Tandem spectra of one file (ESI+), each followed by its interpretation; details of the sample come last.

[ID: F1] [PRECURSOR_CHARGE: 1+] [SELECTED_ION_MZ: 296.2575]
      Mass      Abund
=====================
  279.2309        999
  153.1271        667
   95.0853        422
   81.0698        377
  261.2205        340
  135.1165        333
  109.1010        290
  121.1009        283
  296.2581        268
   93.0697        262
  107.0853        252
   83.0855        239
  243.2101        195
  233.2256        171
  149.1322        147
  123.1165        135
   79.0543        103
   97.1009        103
The ion is C18H34NO2+. Retention 10.3 min.
Assigned peaks: 79.0543 C6H7+; 81.0698 C6H9+; 83.0855 C6H11+; 93.0697 C7H9+; 95.0853 C7H11+; 97.1009 C7H13+; 107.0853 C8H11+; 109.1010 C8H13+; 123.1165 C9H15+; 135.1165 C10H15+; 149.1322 C11H17+; 153.1271 C10H17O+; 233.2256 C17H29+ loss of CH5NO2; 243.2101 C18H27+ loss of 2 H2O + NH3; 261.2205 C18H29O+ loss of H2O + NH3; 279.2309 C18H31O2+ loss of NH3; 296.2581 C18H34NO2+ (precursor)

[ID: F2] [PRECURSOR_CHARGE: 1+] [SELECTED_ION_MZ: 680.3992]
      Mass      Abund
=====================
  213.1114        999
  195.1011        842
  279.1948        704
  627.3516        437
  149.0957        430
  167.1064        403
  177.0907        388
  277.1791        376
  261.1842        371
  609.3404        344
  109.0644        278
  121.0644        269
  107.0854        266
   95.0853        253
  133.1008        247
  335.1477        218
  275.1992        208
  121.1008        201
Likely formula C36H54O11 ([M+NH4]+, ion C36H58NO11+). Retention 10.3 min.
Structure candidates for C36H54O11 [M+NH4]+, most likely first: CCCCC1(OC(=O)CCC(=O)O)CCC2(CCC(C)C(CC=C(C)C=CC(O)C(C)C=CC(=O)O)O2)OC1CCC(C)=CC(=O)O 29%; other 71%
Assigned peaks: 95.0853 C7H11+; 107.0854 C8H11+; 109.0644 C7H9O+; 121.0644 C8H9O+; 149.0957 C10H13O+; 167.1064 C10H15O2+; 177.0907 C11H13O2+; 195.1011 C11H15O3+; 213.1114 C11H17O4+; 261.1842 C17H25O2+; 275.1992 C18H27O2+; 277.1791 C17H25O3+; 279.1948 C17H27O3+; 335.1477 C18H23O6+; 609.3404 C36H49O8+ loss of H9NO3; 627.3516 C36H51O9+ loss of 2 H2O + NH3

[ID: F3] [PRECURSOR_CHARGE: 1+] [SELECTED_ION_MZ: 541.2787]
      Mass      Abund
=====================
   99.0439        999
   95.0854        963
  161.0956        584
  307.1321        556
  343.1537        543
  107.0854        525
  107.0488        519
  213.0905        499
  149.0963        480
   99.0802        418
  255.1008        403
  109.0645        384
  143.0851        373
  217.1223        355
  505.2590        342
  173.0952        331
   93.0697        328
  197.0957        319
The ion is C31H41O8+. Retention 10.3 min.
Assigned peaks: 93.0697 C7H9+; 95.0854 C7H11+; 99.0439 C5H7O2+; 99.0802 C6H11O+; 107.0488 C7H7O+; 107.0854 C8H11+; 109.0645 C7H9O+; 143.0851 C11H11+; 149.0963 C10H13O+; 161.0956 C11H13O+; 173.0952 C12H13O+; 197.0957 C14H13O+; 213.0905 C14H13O2+; 217.1223 C14H17O2+; 255.1008 C16H15O3+; 307.1321 C20H19O3+; 343.1537 C20H23O5+; 505.2590 C31H37O6+ loss of 2 H2O

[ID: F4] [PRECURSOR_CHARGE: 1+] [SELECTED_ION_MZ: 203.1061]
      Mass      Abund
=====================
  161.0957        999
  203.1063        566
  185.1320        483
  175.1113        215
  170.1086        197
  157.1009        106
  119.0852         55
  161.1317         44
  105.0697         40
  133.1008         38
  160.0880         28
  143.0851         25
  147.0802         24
The ion is C13H15O2+. Retention 10.3 min.
Assigned peaks: 119.0852 C9H11+ loss of C4H4O2; 157.1009 C12H13+ loss of CH2O2; 161.0957 C11H13O+ loss of C2H2O; 175.1113 C12H15O+ loss of CO; 203.1063 C13H15O2+ (precursor)

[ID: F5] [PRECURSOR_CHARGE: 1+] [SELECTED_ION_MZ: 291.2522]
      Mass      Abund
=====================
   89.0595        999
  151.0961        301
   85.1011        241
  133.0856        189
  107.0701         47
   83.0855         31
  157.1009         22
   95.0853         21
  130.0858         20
Likely formula C16H34O4 ([M+H]+, ion C16H35O4+). Class: Organooxygen compounds. Retention 10.3 min.
Structure candidates for C16H34O4 [M+H]+, most likely first: 2-[2-(2-decoxyethoxy)ethoxy]ethanol, CCCCCCCCCCOCCOCCOCCO 30%; 2-[2-[2-(8-methylnonoxy)ethoxy]ethoxy]ethanol, CC(C)CCCCCCCOCCOCCOCCO 16%; 2-[2-[2-(7-methylnonoxy)ethoxy]ethoxy]ethanol, CCC(C)CCCCCCOCCOCCOCCO 6%; 2-[2-[2-(3-methylnonoxy)ethoxy]ethoxy]ethanol, CCCCCCC(C)CCOCCOCCOCCO 6%; other 42%
Assigned peaks: 85.1011 C6H13+; 107.0701 C4H11O3+; 151.0961 C6H15O4+

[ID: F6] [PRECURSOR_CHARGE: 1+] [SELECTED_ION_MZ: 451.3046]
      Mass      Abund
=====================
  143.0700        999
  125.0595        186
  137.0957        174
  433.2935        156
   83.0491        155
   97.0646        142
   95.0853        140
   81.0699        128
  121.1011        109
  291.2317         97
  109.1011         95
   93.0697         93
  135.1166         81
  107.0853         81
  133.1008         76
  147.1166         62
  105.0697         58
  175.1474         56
The ion is C26H43O6+. Retention 10.4 min.
Assigned peaks: 81.0699 C6H9+; 83.0491 C5H7O+; 93.0697 C7H9+; 95.0853 C7H11+; 97.0646 C6H9O+; 105.0697 C8H9+; 107.0853 C8H11+; 109.1011 C8H13+; 125.0595 C7H9O2+; 135.1166 C10H15+; 137.0957 C9H13O+; 143.0700 C7H11O3+; 147.1166 C11H15+; 175.1474 C13H19+; 291.2317 C19H31O2+; 433.2935 C26H41O5+ loss of H2O

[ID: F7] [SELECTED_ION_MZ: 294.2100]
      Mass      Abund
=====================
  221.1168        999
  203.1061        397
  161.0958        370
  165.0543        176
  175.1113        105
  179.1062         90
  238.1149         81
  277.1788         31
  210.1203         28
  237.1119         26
No annotation. Retention 10.4 min.

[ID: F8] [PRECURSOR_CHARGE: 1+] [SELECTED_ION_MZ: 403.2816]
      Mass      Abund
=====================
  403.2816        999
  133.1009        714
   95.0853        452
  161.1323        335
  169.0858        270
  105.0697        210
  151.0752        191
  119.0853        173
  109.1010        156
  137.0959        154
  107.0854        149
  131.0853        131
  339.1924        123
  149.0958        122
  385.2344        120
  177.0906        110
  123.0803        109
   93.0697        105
The ion is C23H40NaO4+. This ion alone may not settle the call. Retention 10.5 min.
Assigned peaks: 93.0697 C7H9+; 95.0853 C7H11+; 105.0697 C8H9+; 107.0854 C8H11+; 109.1010 C8H13+; 119.0853 C9H11+; 123.0803 C8H11O+; 131.0853 C10H11+; 137.0959 C9H13O+; 149.0958 C10H13O+; 151.0752 C9H11O2+; 161.1323 C12H17+; 169.0858 C9H13O3+; 177.0906 C11H13O2+; 403.2816 C23H40NaO4+ (precursor)
